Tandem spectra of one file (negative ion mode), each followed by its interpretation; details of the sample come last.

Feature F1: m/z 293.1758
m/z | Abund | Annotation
59.0136 | 2 | 
61.9881 | 3 | 
71.0136 | 15 | C3H3O2-
79.9572 | 1 | 
96.9598 | 14 | 
99.0086 | 4 | 
136.0890 | 43 | C9H12O-•
164.0839 | 2 | 
177.0918 | 7 | C11H13O2-
192.1152 | 27 | C12H16O2-•
193.1593 | 54 | C13H21O-
205.1230 | 6 | C13H17O2-
218.0945 | 3 | 
220.1465 | 51 | C14H20O2-•
221.1542 | 100 | C14H21O2-
222.1572 | 1 | 
236.1050 | 51 | C13H16O4-•
249.1856 | 11 | C16H25O2-
293.1761 | 11 | precursor
ID: The ion is best explained as C17H25O4-. RT 5.2 min. Collision energy 35.

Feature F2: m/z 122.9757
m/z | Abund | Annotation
44.9979 | 2 | 
59.0136 | 2 | 
64.9700 | 3 | 
79.9571 | 100 | 
94.9806 | 18 | CH3O3S-
122.9755 | 12 | precursor
ID: C2H3O4S-; most likely C2H4O4S as [M-H]-. No structure assigned. Likely class: Organic sulfonic acids and derivatives. Estimated probability 1.00. RT 5.2 min. Collision energy 35.
Candidates for C2H4O4S [M-H]-, with the chance of each: Sulfoacetaldehyde, O=CCS(=O)(=O)O, p=0.48; oxirane-2-sulfonic acid, O=S(=O)(O)C1CO1, p=0.04; not listed, p=0.48

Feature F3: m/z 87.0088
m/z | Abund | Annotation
41.0030 | 100 | C2HO-
41.9982 | 11 | 
43.0187 | 5 | C2H3O-
44.0138 | 8 | 
59.0136 | 7 | C2H3O2-
87.0085 | 47 | precursor
ID: The ion is C3H3O3-. Estimated probability 1.00. RT 5.2 min. Collision energy 35.

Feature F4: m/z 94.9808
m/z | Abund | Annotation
40.0190 | 3 | 
48.9095 | 1 | 
50.0033 | 2 | 
55.9966 | 1 | 
59.9670 | 1 | 
67.0299 | 13 | 
68.0141 | 2 | 
76.9698 | 53 | CHO2S-
79.9571 | 100 | 
94.9805 | 82 | precursor
ID: The ion is CH3O3S-. May be an in-source fragment. Estimated probability 0.94. RT 5.2 min. Collision energy 35.

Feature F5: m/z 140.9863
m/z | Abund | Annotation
44.9979 | 1 | 
59.0136 | 100 | C2H3O2-
79.9571 | 23 | 
94.9806 | 10 | CH3O3S-
122.9755 | 11 | C2H3O4S-
140.9861 | 3 | precursor
ID: The ion is C2H5O5S-. Estimated probability 1.00. RT 5.2 min. Collision energy 35.

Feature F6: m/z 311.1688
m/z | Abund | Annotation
59.0136 | 4 | 
62.0774 | 1 | 
79.9571 | 4 | 
98.0245 | 2 | 
119.0501 | 2 | 
169.8152 | 1 | 
170.0040 | 4 | 
170.0812 | 1 | 
183.0118 | 100 | C8H7O3S-
184.0196 | 16 | C8H8O3S-•
197.0274 | 11 | C9H9O3S-
198.0354 | 4 | 
301.3342 | 1 | 
311.1685 | 79 | precursor
ID: C17H27O3S-; most likely C17H28O3S as [M-H]-. No structure assigned. Likely class: Benzene and substituted derivatives. Estimated probability 0.99. RT 5.2 min. Collision energy 35.
Candidates for C17H28O3S [M-H]-, with the chance of each: 4-undecan-3-ylbenzenesulfonic acid, CCCCCCCCC(CC)c1ccc(S(=O)(=O)O)cc1, p=0.13; 4-undecan-6-ylbenzenesulfonic acid, CCCCCC(CCCCC)c1ccc(S(=O)(=O)O)cc1, p=0.11; C11-LAS, CCCCCCC(CCCC)c1ccc(S(=O)(=O)O)cc1, p=0.07; 4-undecan-2-ylbenzenesulfonic acid, CCCCCCCCCC(C)c1ccc(S(=O)(=O)O)cc1, p=0.07; not listed, p=0.62

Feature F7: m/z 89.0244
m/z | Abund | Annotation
41.0029 | 24 | C2HO-
41.9982 | 3 | 
42.0092 | 4 | 
43.0186 | 100 | C2H3O-
59.0136 | 8 | C2H3O2-
70.0270 | 2 | 
71.0137 | 3 | 
89.0242 | 59 | precursor
ID: The ion is C3H5O3-. Estimated probability 1.00. RT 5.2 min. Collision energy 35.

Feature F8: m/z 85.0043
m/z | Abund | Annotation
40.0064 | 15 | 
41.0142 | 9 | 
41.9982 | 100 | CNO-
45.9931 | 74 | 
57.9932 | 5 | CNO2-
85.0041 | 36 | precursor
ID: The ion is C2HN2O2-. Estimated probability 0.92. RT 5.2 min. Collision energy 35.

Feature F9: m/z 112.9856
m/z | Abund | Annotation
40.0189 | 3 | 
41.0030 | 1 | 
68.9955 | 100 | CF3-
112.9853 | 1 | precursor
ID: C2F3O2-; most likely C2HF3O2 as [M-H]-. No structure assigned. Likely class: Carboxylic acids and derivatives. Estimated probability 0.99. RT 5.2 min. Collision energy 35.
Candidates for C2HF3O2 [M-H]-, with the chance of each: Trifluoroacetic acid, O=C(O)C(F)(F)F, p=0.52; not listed, p=0.48

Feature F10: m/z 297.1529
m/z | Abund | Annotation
59.0136 | 7 | C2H3O2-
65.9597 | 3 | 
68.9955 | 25 | 
78.9588 | 7 | 
82.1113 | 4 | 
87.9172 | 3 | 
112.9853 | 30 | 
149.0092 | 38 | 
183.0117 | 100 | C8H7O3S-
184.0196 | 12 | C8H8O3S-•
197.0272 | 10 | C9H9O3S-
238.8494 | 4 | 
297.1525 | 85 | precursor
ID: C16H25O3S-; most likely C16H26O3S as [M-H]-. No structure assigned. Likely class: Benzene and substituted derivatives. Estimated probability 0.99. RT 5.2 min. Collision energy 35.

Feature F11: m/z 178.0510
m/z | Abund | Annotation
41.0030 | 2 | 
59.0136 | 100 | C2H3O2-
92.0266 | 7 | 
92.0504 | 3 | 
93.0344 | 2 | 
93.0537 | 4 | 
111.8781 | 1 | 
134.0614 | 1 | 
135.0450 | 1 | 
135.0642 | 9 | 
ID: C9H8NO3-; most likely C9H9NO3 as [M-H]-. No structure assigned. Estimated probability 0.75. RT 5.2 min. Collision energy 35.
Candidates for C9H9NO3 [M-H]-, with the chance of each: Hippuric acid, O=C(O)CNC(=O)c1ccccc1, p=0.15; N-acetyl-N-hydroxybenzamide, CC(=O)N(O)C(=O)c1ccccc1, p=0.04; not listed, p=0.81

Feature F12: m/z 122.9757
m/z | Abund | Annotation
44.9979 | 2 | 
59.0136 | 2 | 
64.9700 | 3 | 
79.9571 | 100 | 
94.9806 | 18 | CH3O3S-
122.9755 | 12 | precursor
ID: C2H3O4S-; most likely C2H4O4S as [M-H]-. No structure assigned. Likely class: Organic sulfonic acids and derivatives. Estimated probability 1.00. RT 5.2 min. Collision energy 35.
Candidates for C2H4O4S [M-H]-, with the chance of each: Sulfoacetaldehyde, O=CCS(=O)(=O)O, p=0.48; oxirane-2-sulfonic acid, O=S(=O)(O)C1CO1, p=0.04; not listed, p=0.48

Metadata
Species: Homo sapiens
MS platform: Thermo Orbitrap Fusion Lumos Tribrid
Preparation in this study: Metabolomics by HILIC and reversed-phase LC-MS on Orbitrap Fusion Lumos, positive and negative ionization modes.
This injection: material: CAR-T cells; method: HILIC negative mode; health: leukemia, short-term responder to CD19 CAR T therapy; treatment: untreated control
Title: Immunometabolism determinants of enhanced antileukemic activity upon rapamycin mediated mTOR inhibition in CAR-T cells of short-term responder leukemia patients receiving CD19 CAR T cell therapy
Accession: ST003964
